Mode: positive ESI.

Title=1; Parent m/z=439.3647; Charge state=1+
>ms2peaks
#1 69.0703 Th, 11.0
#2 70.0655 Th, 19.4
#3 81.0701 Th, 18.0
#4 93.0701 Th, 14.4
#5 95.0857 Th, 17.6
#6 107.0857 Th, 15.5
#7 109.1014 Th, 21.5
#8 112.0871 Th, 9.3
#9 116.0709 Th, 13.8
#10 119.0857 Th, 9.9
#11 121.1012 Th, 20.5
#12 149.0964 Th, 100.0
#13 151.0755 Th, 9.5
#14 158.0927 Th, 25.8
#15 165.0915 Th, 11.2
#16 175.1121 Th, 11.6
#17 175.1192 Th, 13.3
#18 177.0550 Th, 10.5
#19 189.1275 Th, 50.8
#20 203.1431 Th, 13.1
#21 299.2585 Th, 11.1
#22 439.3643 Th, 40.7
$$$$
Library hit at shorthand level: FA 18:1 amide of arginine | C24H46N4O3 | [M+H]+. RT 5.0 min.
Peak formulas, by exact mass: 69.0703 = C5H9+ | 70.0655 = C4H8N+ | 81.0701 = C6H9+ | 93.0701 = C7H9+ | 95.0857 = C7H11+ | 107.0857 = C8H11+ | 109.1014 = C8H13+ | 112.0871 = C5H10N3+ | 116.0709 = C5H10NO2+ | 119.0857 = C9H11+ | 149.0964 = C10H13O+ | 151.0755 = C9H11O2+ | 158.0927 = C6H12N3O2+ | 165.0915 = C10H13O2+ | 175.1192 = C6H15N4O2+ | 189.1275 = C13H17O+ | 439.3643 = C24H47N4O3+ (precursor)

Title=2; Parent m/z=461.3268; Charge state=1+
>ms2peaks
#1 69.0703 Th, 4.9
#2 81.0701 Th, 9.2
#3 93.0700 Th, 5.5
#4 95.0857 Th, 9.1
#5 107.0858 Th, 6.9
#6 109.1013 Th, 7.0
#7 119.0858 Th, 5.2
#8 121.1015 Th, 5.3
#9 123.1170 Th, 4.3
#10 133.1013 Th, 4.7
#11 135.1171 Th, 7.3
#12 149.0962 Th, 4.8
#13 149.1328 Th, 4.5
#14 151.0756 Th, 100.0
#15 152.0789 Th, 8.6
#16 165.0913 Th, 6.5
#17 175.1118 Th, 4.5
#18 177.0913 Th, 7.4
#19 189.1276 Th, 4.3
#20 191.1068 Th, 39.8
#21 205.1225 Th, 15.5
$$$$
Ion formula C28H45O5+; adduct and structure open. Likely class: Prenol lipids. (p = 0.98). RT 5.2 min.
Peak formulas, by exact mass: 69.0703 = C5H9+ | 81.0701 = C6H9+ | 93.0700 = C7H9+ | 95.0857 = C7H11+ | 107.0858 = C8H11+ | 109.1013 = C8H13+ | 119.0858 = C9H11+ | 123.1170 = C9H15+ | 133.1013 = C10H13+ | 135.1171 = C10H15+ | 149.0962 = C10H13O+ | 149.1328 = C11H17+ | 151.0756 = C9H11O2+ | 165.0913 = C10H13O2+ | 175.1118 = C12H15O+ | 177.0913 = C11H13O2+ | 189.1276 = C13H17O+ | 191.1068 = C12H15O2+ | 205.1225 = C13H17O2+

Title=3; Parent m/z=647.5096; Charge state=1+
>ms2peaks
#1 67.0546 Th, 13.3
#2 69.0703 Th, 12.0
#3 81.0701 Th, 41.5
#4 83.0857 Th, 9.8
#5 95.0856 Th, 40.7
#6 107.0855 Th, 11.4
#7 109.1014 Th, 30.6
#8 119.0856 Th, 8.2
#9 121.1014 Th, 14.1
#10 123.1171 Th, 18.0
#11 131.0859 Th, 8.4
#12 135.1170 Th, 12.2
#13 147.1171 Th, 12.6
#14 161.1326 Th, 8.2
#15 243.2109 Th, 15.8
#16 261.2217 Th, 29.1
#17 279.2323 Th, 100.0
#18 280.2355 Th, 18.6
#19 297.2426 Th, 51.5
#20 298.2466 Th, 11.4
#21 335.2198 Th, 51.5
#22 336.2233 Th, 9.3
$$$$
Ion formula C36H71O9+; adduct and structure open. This ion alone may not settle the call. (p = 0.95). RT 4.7 min.
Peak formulas, by exact mass: 67.0546 = C5H7+ | 69.0703 = C5H9+ | 81.0701 = C6H9+ | 83.0857 = C6H11+ | 95.0856 = C7H11+ | 107.0855 = C8H11+ | 109.1014 = C8H13+ | 119.0856 = C9H11+ | 123.1171 = C9H15+ | 131.0859 = C10H11+ | 135.1170 = C10H15+ | 147.1171 = C11H15+ | 161.1326 = C12H17+ | 243.2109 = C18H27+ | 261.2217 = C18H29O+ | 279.2323 = C18H31O2+ | 297.2426 = C18H33O3+

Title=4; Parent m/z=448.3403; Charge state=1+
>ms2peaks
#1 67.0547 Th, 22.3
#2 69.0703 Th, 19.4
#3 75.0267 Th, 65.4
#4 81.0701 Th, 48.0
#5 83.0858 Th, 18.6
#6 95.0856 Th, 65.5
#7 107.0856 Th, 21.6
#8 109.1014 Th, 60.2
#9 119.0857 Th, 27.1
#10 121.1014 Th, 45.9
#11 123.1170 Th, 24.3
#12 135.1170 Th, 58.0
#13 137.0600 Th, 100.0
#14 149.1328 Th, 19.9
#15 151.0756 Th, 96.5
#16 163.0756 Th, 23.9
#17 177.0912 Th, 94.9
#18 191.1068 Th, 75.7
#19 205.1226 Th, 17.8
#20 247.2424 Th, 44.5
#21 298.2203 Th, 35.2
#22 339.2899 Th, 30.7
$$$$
Ion formula C25H47NNaO4+; adduct and structure open. Likely class: Fatty Acyls. This ion alone may not settle the call. (p = 0.98). RT 5.5 min.
Peak formulas, by exact mass: 67.0547 = C5H7+ | 69.0703 = C5H9+ | 81.0701 = C6H9+ | 83.0858 = C6H11+ | 95.0856 = C7H11+ | 107.0856 = C8H11+ | 109.1014 = C8H13+ | 119.0857 = C9H11+ | 123.1170 = C9H15+ | 135.1170 = C10H15+ | 137.0600 = C8H9O2+ | 149.1328 = C11H17+ | 151.0756 = C9H11O2+ | 163.0756 = C10H11O2+ | 177.0912 = C11H13O2+ | 191.1068 = C12H15O2+ | 205.1226 = C13H17O2+ | 247.2424 = C18H31+ | 339.2899 = C21H39O3+

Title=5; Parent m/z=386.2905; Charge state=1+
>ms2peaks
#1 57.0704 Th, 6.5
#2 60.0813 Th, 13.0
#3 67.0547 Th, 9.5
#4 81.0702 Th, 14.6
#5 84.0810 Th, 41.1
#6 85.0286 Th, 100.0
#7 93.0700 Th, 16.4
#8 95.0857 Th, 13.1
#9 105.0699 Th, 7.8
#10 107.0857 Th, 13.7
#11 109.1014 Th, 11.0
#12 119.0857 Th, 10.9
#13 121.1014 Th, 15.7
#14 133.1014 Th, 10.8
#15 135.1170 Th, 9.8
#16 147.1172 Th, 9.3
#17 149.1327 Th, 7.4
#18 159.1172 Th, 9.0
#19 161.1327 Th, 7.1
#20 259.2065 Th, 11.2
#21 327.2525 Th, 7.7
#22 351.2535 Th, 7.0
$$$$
Level 3: CAR 14:1;O | C21H39NO5 | [M+H]+. RT 5.0 min.
Peak formulas, by exact mass: 57.0704 = C4H9+ | 60.0813 = C3H10N+ | 67.0547 = C5H7+ | 81.0702 = C6H9+ | 84.0810 = C5H10N+ | 85.0286 = C4H5O2+ | 93.0700 = C7H9+ | 95.0857 = C7H11+ | 105.0699 = C8H9+ | 107.0857 = C8H11+ | 109.1014 = C8H13+ | 119.0857 = C9H11+ | 133.1014 = C10H13+ | 135.1170 = C10H15+ | 147.1172 = C11H15+ | 149.1327 = C11H17+ | 159.1172 = C12H15+ | 161.1327 = C12H17+ | 259.2065 = C18H27O+ | 327.2525 = C19H35O4+ (C2H5NO lost) | 351.2535 = C21H35O4+ (H2O + NH3 lost)

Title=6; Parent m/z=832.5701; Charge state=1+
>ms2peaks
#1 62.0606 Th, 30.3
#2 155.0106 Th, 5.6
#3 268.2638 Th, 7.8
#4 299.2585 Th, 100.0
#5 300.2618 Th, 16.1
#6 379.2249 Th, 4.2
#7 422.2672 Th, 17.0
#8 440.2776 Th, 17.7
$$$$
Unassigned. RT 4.8 min.

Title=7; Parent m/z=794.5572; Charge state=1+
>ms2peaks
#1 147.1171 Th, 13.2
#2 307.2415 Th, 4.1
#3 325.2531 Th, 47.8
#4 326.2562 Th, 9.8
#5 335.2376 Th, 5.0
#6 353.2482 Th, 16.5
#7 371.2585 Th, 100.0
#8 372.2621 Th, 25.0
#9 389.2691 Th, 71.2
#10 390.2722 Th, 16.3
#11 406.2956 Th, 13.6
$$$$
Ion formula C48H76NO8+; adduct and structure open. This ion alone may not settle the call. (p = 0.94). RT 4.6 min.
Peak formulas, by exact mass: 147.1171 = C11H15+ | 307.2415 = C23H31+ | 325.2531 = C23H33O+ | 335.2376 = C24H31O+ | 353.2482 = C24H33O2+ | 371.2585 = C24H35O3+ | 389.2691 = C24H37O4+ | 406.2956 = C24H40NO4+

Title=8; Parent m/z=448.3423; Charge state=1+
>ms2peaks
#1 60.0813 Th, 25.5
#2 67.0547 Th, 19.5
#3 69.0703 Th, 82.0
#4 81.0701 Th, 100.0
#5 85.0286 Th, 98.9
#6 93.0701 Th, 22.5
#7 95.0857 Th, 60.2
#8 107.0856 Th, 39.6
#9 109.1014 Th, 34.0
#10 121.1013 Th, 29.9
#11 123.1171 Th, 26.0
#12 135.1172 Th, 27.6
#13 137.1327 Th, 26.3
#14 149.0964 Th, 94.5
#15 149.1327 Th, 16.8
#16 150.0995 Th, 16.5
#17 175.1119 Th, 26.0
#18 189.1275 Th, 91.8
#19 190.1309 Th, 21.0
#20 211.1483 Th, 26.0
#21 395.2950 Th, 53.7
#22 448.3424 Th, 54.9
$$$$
Ion formula C27H46NO4+; adduct and structure open. (p = 1.00). RT 5.1 min.
Peak formulas, by exact mass: 60.0813 = C3H10N+ | 67.0547 = C5H7+ | 69.0703 = C5H9+ | 81.0701 = C6H9+ | 85.0286 = C4H5O2+ | 93.0701 = C7H9+ | 95.0857 = C7H11+ | 107.0856 = C8H11+ | 109.1014 = C8H13+ | 123.1171 = C9H15+ | 135.1172 = C10H15+ | 137.1327 = C10H17+ | 149.0964 = C10H13O+ | 149.1327 = C11H17+ | 175.1119 = C12H15O+ | 189.1275 = C13H17O+ | 211.1483 = C16H19+ | 395.2950 = C27H39O2+ (2 H2O + NH3 lost) | 448.3424 = C27H46NO4+ (precursor)

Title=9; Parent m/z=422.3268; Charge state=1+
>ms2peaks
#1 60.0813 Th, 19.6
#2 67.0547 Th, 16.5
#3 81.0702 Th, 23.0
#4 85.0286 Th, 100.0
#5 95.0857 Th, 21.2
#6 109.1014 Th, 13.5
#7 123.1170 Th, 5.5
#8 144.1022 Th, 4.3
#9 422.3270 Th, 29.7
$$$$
Fragments are those of a acylcarnitine. Mass fits CAR 18:3, C25H43NO4, as [M+H]+. Double-bond position and branching are not determined. RT 4.9 min.
Peak formulas, by exact mass: 60.0813 = C3H10N+ | 67.0547 = C5H7+ | 81.0702 = C6H9+ | 85.0286 = C4H5O2+ | 95.0857 = C7H11+ | 109.1014 = C8H13+ | 123.1170 = C9H15+ | 144.1022 = C7H14NO2+ | 422.3270 = C25H44NO4+ (precursor)

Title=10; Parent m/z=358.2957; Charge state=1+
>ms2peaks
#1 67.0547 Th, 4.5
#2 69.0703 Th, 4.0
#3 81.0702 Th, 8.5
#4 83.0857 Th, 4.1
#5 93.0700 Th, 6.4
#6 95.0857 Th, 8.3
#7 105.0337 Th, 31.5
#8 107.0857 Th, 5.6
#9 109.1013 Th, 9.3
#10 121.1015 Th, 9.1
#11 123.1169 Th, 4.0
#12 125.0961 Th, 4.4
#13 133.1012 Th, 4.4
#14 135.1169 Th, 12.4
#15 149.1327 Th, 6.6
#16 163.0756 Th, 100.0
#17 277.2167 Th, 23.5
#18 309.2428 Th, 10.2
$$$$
Ion formula probably C20H40NO4+. (p = 0.78). RT 5.5 min.
Peak formulas, by exact mass: 67.0547 = C5H7+ | 69.0703 = C5H9+ | 81.0702 = C6H9+ | 83.0857 = C6H11+ | 93.0700 = C7H9+ | 95.0857 = C7H11+ | 105.0337 = C7H5O+ | 107.0857 = C8H11+ | 109.1013 = C8H13+ | 123.1169 = C9H15+ | 125.0961 = C8H13O+ | 133.1012 = C10H13+ | 135.1169 = C10H15+ | 149.1327 = C11H17+ | 163.0756 = C10H11O2+ | 277.2167 = C18H29O2+ (C2H11NO2 lost) | 309.2428 = C19H33O3+ (CH7NO lost)

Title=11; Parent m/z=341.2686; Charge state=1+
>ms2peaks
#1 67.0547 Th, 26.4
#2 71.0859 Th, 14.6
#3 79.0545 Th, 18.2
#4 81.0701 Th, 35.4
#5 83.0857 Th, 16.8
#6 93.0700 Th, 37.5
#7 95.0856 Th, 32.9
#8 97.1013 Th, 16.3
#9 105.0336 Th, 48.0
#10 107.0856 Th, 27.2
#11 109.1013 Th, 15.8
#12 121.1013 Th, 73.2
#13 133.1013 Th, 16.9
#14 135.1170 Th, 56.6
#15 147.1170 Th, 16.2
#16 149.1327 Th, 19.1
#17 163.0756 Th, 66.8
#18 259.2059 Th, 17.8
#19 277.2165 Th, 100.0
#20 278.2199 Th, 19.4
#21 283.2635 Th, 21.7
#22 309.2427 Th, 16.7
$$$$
Ion C20H37O4+, likely [M+H]+ of C20H36O4; structure open. (p = 0.84). RT 5.6 min.
Ranked candidates for C20H36O4 [M+H]+: dimethyl (E)-octadec-9-enedioate, COC(=O)CCCCCCCC=CCCCCCCCC(=O)OC: 0.43 | not listed: 0.57
Peak formulas, by exact mass: 67.0547 = C5H7+ | 71.0859 = C5H11+ | 79.0545 = C6H7+ | 81.0701 = C6H9+ | 83.0857 = C6H11+ | 93.0700 = C7H9+ | 95.0856 = C7H11+ | 97.1013 = C7H13+ | 105.0336 = C7H5O+ | 107.0856 = C8H11+ | 109.1013 = C8H13+ | 133.1013 = C10H13+ | 135.1170 = C10H15+ | 147.1170 = C11H15+ | 149.1327 = C11H17+ | 163.0756 = C10H11O2+ | 259.2059 = C18H27O+ (C2H10O3 lost) | 277.2165 = C18H29O2+ (C2H8O2 lost) | 283.2635 = C18H35O2+ (C2H2O2 lost) | 309.2427 = C19H33O3+ (CH4O lost)

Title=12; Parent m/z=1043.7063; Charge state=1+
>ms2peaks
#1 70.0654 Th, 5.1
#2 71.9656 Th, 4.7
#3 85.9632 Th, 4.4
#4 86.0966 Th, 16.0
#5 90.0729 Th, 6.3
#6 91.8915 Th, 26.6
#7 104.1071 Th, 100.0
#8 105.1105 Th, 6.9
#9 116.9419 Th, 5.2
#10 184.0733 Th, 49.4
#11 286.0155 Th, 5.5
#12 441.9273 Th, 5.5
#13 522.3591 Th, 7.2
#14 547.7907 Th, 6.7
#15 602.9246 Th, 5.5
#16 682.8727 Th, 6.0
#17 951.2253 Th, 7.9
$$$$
Lipid LPC 18:1 (C26H52NO7P, [2M+H]+); chains and positions are not fixed. This ion alone may not settle the call. (p = 0.91). RT 5.2 min.
Peak formulas, by exact mass: 70.0654 = C4H8N+ | 86.0966 = C5H12N+ | 104.1071 = C5H14NO+ | 184.0733 = C5H15NO4P+

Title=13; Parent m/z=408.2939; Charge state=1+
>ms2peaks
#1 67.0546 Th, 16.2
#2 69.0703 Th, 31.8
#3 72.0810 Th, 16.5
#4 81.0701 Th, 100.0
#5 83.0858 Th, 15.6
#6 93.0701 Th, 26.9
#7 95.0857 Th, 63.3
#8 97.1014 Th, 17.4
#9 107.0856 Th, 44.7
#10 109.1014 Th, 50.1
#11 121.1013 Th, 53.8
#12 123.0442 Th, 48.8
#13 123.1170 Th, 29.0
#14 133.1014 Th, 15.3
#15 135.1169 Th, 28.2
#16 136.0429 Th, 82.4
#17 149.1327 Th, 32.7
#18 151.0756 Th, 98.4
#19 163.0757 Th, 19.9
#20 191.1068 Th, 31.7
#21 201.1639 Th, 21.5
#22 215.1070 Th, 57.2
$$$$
Ion C24H42NO2S+, likely [M+H]+ of C24H41NO2S; structure open. Likely class: Prenol lipids. (p = 0.92). RT 5.4 min.
Ranked candidates for C24H41NO2S [M+H]+: COC(=O)C(N)CSCC=C(C)CCC=C(C)CCC=C(C)CCC=C(C)C: 0.37 | COC(=O)C(CS)NCC=C(C)CCC=C(C)CCC=C(C)CCC=C(C)C: 0.04 | COC(=O)C(N)CSC(C=C(C)CCC=C(C)C)CC=C(C)CCC=C(C)C: 0.03 | not listed: 0.56
Peak formulas, by exact mass: 67.0546 = C5H7+ | 69.0703 = C5H9+ | 72.0810 = C4H10N+ | 81.0701 = C6H9+ | 83.0858 = C6H11+ | 93.0701 = C7H9+ | 95.0857 = C7H11+ | 97.1014 = C7H13+ | 107.0856 = C8H11+ | 109.1014 = C8H13+ | 123.0442 = C7H7O2+ | 123.1170 = C9H15+ | 133.1014 = C10H13+ | 135.1169 = C10H15+ | 136.0429 = C4H10NO2S+ | 149.1327 = C11H17+ | 151.0756 = C9H11O2+ | 163.0757 = C10H11O2+ | 191.1068 = C12H15O2+ | 201.1639 = C15H21+ | 215.1070 = C14H15O2+

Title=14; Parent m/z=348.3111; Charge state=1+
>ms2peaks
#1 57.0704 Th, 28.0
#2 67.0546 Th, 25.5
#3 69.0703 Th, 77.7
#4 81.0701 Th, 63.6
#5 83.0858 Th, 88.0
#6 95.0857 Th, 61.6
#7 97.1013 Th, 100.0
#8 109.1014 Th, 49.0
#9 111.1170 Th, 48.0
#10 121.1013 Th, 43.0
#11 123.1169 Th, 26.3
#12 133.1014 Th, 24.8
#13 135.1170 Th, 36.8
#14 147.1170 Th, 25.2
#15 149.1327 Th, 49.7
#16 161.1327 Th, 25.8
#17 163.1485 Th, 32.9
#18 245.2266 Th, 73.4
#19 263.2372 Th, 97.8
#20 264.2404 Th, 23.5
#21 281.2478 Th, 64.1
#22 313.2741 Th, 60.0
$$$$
Ion formula C19H42NO4+; adduct and structure open. (p = 0.99). RT 5.0 min.
Peak formulas, by exact mass: 57.0704 = C4H9+ | 67.0546 = C5H7+ | 69.0703 = C5H9+ | 81.0701 = C6H9+ | 83.0858 = C6H11+ | 95.0857 = C7H11+ | 97.1013 = C7H13+ | 109.1014 = C8H13+ | 111.1170 = C8H15+ | 123.1169 = C9H15+ | 133.1014 = C10H13+ | 135.1170 = C10H15+ | 147.1170 = C11H15+ | 149.1327 = C11H17+ | 161.1327 = C12H17+ | 163.1485 = C12H19+ | 245.2266 = C18H29+ | 263.2372 = C18H31O+ (CH11NO3 lost) | 281.2478 = C18H33O2+ (CH9NO2 lost) | 313.2741 = C19H37O3+ (H2O + NH3 lost)

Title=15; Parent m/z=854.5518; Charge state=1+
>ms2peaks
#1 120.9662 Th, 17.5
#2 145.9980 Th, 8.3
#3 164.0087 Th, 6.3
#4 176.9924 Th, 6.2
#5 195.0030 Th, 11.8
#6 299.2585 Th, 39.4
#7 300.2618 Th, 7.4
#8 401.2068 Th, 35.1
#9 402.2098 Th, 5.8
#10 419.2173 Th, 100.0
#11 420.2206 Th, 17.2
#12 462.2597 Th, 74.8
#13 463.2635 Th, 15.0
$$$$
No annotation. RT 4.8 min.

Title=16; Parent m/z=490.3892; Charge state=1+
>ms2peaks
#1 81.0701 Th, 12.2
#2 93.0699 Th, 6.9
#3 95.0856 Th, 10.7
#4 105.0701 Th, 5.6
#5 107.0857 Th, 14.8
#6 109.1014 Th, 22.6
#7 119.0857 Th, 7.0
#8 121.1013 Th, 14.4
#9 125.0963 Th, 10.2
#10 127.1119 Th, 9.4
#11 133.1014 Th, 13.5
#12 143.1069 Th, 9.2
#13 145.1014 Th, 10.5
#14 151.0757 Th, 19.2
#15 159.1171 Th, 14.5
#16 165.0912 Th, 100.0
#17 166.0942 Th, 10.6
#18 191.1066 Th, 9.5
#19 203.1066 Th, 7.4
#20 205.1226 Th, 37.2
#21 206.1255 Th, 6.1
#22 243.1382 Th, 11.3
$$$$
Ion formula C30H52NO4+; adduct and structure open. Likely class: Prenol lipids. (p = 0.97). RT 5.7 min.
Peak formulas, by exact mass: 81.0701 = C6H9+ | 93.0699 = C7H9+ | 95.0856 = C7H11+ | 105.0701 = C8H9+ | 107.0857 = C8H11+ | 109.1014 = C8H13+ | 119.0857 = C9H11+ | 125.0963 = C8H13O+ | 127.1119 = C8H15O+ | 133.1014 = C10H13+ | 143.1069 = C8H15O2+ | 145.1014 = C11H13+ | 151.0757 = C9H11O2+ | 159.1171 = C12H15+ | 165.0912 = C10H13O2+ | 191.1066 = C12H15O2+ | 203.1066 = C13H15O2+ | 205.1226 = C13H17O2+ | 243.1382 = C16H19O2+

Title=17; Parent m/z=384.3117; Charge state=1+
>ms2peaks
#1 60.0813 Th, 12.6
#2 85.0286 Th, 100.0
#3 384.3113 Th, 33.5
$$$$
acylcarnitine; CAR 15:1; C22H41NO4; [M+H]+. RT 4.8 min.
Peak formulas, by exact mass: 60.0813 = C3H10N+ | 85.0286 = C4H5O2+ | 384.3113 = C22H42NO4+ (precursor)

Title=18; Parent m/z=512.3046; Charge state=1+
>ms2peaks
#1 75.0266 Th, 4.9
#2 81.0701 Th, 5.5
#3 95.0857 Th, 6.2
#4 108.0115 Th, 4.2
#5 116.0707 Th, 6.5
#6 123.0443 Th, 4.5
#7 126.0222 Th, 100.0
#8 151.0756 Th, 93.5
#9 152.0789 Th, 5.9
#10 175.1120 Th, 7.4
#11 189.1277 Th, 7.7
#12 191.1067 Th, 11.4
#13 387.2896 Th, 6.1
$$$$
Ion formula probably C27H46NO6S+. (p = 0.84). RT 4.9 min.
Peak formulas, by exact mass: 75.0266 = C3H7S+ | 81.0701 = C6H9+ | 95.0857 = C7H11+ | 108.0115 = C2H6NO2S+ | 116.0707 = C5H10NO2+ | 123.0443 = C7H7O2+ | 126.0222 = C2H8NO3S+ | 151.0756 = C9H11O2+ | 175.1120 = C12H15O+ | 189.1277 = C13H17O+ | 191.1067 = C12H15O2+ | 387.2896 = C25H39O3+

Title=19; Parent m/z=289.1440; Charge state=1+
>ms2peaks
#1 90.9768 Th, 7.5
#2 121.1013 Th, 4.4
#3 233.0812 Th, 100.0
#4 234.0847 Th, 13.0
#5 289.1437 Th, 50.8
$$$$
Ion C17H21O4+, likely [M+H]+ of C17H20O4; structure open. (p = 0.95). RT 5.2 min.
Peak formulas, by exact mass: 233.0812 = C13H13O4+ (C4H8 lost) | 289.1437 = C17H21O4+ (precursor)

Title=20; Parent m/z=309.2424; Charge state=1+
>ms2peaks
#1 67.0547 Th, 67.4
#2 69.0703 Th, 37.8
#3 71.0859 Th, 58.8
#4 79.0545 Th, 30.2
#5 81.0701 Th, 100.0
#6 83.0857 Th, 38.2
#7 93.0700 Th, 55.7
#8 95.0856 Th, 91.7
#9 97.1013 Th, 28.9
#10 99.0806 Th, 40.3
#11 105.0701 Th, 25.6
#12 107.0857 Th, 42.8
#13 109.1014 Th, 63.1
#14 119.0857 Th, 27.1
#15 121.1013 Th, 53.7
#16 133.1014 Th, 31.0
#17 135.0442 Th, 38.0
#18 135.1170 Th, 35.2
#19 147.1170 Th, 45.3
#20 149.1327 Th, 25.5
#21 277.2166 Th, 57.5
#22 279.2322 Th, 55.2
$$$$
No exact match. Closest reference: FA 18:2;O ([M+H]+ 297.2424), shifted by +12.0000 (+C). So [M+H]+ of C19H32O3. The link is tentative. RT 5.4 min.
Peak formulas, by exact mass: 67.0547 = C5H7+ | 69.0703 = C5H9+ | 71.0859 = C5H11+ | 79.0545 = C6H7+ | 81.0701 = C6H9+ | 83.0857 = C6H11+ | 93.0700 = C7H9+ | 95.0856 = C7H11+ | 97.1013 = C7H13+ | 99.0806 = C6H11O+ | 105.0701 = C8H9+ | 107.0857 = C8H11+ | 109.1014 = C8H13+ | 119.0857 = C9H11+ | 133.1014 = C10H13+ | 135.1170 = C10H15+ | 147.1170 = C11H15+ | 149.1327 = C11H17+ | 279.2322 = C18H31O2+ (CH2O lost)

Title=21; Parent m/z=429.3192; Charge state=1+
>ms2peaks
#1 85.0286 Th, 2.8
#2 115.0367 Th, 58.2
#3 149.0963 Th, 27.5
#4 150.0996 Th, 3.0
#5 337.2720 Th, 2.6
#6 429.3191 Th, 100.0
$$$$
Ion C22H46NaO6+, likely [M+Na]+ of C22H46O6; structure open. (p = 0.95). RT 5.6 min.
Peak formulas, by exact mass: 85.0286 = C4H5O2+ | 115.0367 = C3H8NaO3+ | 149.0963 = C10H13O+ | 337.2720 = C19H38NaO3+ (C3H8O3 lost) | 429.3191 = C22H46NaO6+ (precursor)

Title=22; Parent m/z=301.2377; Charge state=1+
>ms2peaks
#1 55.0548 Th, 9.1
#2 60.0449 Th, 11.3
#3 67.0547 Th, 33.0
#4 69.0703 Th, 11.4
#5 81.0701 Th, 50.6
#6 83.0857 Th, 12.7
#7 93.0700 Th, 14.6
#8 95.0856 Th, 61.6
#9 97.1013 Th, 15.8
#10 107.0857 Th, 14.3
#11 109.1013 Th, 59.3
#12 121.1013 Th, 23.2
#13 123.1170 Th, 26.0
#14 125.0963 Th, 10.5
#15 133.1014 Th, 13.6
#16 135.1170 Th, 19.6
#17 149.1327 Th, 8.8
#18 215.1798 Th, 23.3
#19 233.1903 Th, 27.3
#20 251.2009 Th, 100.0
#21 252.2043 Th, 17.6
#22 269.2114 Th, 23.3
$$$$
Ion C17H33O4+, likely [M+H]+ of C17H32O4; structure open. Likely class: Fatty Acyls. (p = 0.99). RT 4.6 min.
Ranked candidates for C17H32O4 [M+H]+: methyl 16-hydroxy-9-oxohexadecanoate, COC(=O)CCCCCCCC(=O)CCCCCCCO: 0.49 | methyl 16-hydroxy-8-oxohexadecanoate, COC(=O)CCCCCCC(=O)CCCCCCCCO: 0.05 | not listed: 0.46
Peak formulas, by exact mass: 55.0548 = C4H7+ | 67.0547 = C5H7+ | 69.0703 = C5H9+ | 81.0701 = C6H9+ | 83.0857 = C6H11+ | 93.0700 = C7H9+ | 95.0856 = C7H11+ | 97.1013 = C7H13+ | 107.0857 = C8H11+ | 109.1013 = C8H13+ | 123.1170 = C9H15+ | 125.0963 = C8H13O+ | 133.1014 = C10H13+ | 135.1170 = C10H15+ | 149.1327 = C11H17+ | 215.1798 = C16H23+ (CH10O4 lost) | 233.1903 = C16H25O+ (CH8O3 lost) | 251.2009 = C16H27O2+ (CH6O2 lost) | 269.2114 = C16H29O3+ (CH4O lost)

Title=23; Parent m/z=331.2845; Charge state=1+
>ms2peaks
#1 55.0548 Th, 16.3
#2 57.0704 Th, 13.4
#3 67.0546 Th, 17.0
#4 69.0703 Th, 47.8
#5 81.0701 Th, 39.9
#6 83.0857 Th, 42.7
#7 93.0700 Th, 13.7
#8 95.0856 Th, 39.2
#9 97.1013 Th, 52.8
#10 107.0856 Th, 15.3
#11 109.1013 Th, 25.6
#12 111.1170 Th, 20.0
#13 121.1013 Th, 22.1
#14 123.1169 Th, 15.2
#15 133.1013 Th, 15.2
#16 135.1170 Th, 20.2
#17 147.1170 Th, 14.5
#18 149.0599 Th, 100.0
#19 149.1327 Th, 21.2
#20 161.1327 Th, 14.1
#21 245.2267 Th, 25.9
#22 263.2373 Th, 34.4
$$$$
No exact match. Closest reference: Methyl 12-hydroxyoctadecanoate, CCCCCCC(O)CCCCCCCCCCC(=O)OC ([M+H]+ 315.2894), shifted by +15.9949 (+O). That gives C19H38O4 ([M+H]+). The scaffold is a hypothesis. RT 4.9 min.
Peak formulas, by exact mass: 55.0548 = C4H7+ | 57.0704 = C4H9+ | 67.0546 = C5H7+ | 69.0703 = C5H9+ | 81.0701 = C6H9+ | 83.0857 = C6H11+ | 93.0700 = C7H9+ | 95.0856 = C7H11+ | 97.1013 = C7H13+ | 107.0856 = C8H11+ | 109.1013 = C8H13+ | 111.1170 = C8H15+ | 123.1169 = C9H15+ | 135.1170 = C10H15+ | 149.1327 = C11H17+ | 263.2373 = C18H31O+ (CH8O3 lost)

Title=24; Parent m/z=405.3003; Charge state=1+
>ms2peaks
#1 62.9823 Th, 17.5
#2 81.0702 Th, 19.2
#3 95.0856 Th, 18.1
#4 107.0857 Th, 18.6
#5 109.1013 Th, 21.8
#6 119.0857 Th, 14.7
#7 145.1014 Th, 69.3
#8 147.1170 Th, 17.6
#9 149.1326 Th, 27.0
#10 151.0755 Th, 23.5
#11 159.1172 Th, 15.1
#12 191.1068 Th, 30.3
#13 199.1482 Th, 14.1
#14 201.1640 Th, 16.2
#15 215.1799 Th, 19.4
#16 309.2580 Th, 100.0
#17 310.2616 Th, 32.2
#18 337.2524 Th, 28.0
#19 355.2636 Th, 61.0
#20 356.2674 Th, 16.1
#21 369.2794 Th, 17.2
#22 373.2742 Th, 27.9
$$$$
Formula C25H40O4, ion [M+H]+. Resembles methyl (3alpha)-3-hydroxy-12-oxocholan-24-oate (COC(=O)CCC(C)C1CCC2C3CCC4CC(O)CCC4(C)C3CC(=O)C12C) but not peak for peak; possibly an isomer. Class: Steroids and steroid derivatives. RT 5.4 min.
Peak formulas, by exact mass: 81.0702 = C6H9+ | 95.0856 = C7H11+ | 107.0857 = C8H11+ | 109.1013 = C8H13+ | 119.0857 = C9H11+ | 145.1014 = C11H13+ | 147.1170 = C11H15+ | 149.1326 = C11H17+ | 159.1172 = C12H15+ | 199.1482 = C15H19+ | 201.1640 = C15H21+ | 215.1799 = C16H23+ | 309.2580 = C23H33+ (C2H8O4 lost) | 337.2524 = C24H33O+ (CH8O3 lost) | 355.2636 = C24H35O2+ (CH6O2 lost) | 369.2794 = C25H37O2+ (2 H2O lost) | 373.2742 = C24H37O3+ (CH4O lost)

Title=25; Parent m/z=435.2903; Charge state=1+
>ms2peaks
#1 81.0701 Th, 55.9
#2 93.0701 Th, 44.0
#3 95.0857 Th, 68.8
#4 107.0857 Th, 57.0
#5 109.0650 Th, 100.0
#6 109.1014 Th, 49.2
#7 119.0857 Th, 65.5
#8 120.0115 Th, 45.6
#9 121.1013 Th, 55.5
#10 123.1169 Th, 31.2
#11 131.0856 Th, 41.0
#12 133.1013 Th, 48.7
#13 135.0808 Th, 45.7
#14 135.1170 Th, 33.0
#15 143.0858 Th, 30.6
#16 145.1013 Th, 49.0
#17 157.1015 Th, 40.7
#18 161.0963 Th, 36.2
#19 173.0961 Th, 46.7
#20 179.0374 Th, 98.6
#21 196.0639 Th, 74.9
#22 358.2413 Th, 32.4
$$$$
Ion formula C29H39O3+; adduct and structure open. (p = 0.93). RT 5.6 min.
Peak formulas, by exact mass: 81.0701 = C6H9+ | 93.0701 = C7H9+ | 95.0857 = C7H11+ | 107.0857 = C8H11+ | 109.0650 = C7H9O+ | 109.1014 = C8H13+ | 119.0857 = C9H11+ | 123.1169 = C9H15+ | 131.0856 = C10H11+ | 133.1013 = C10H13+ | 135.0808 = C9H11O+ | 135.1170 = C10H15+ | 143.0858 = C11H11+ | 145.1013 = C11H13+ | 157.1015 = C12H13+ | 161.0963 = C11H13O+ | 173.0961 = C12H13O+

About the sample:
Organism: Mus musculus
Mass spectrometer: Q Exactive
Preparation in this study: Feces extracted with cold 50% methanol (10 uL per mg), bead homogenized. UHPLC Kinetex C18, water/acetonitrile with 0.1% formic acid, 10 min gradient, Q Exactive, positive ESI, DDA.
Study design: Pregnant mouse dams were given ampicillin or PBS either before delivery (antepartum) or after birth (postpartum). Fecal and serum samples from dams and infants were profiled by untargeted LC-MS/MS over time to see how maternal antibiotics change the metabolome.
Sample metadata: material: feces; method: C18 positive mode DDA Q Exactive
Dataset: Maternal Infant Mouse Antibiotics
Repository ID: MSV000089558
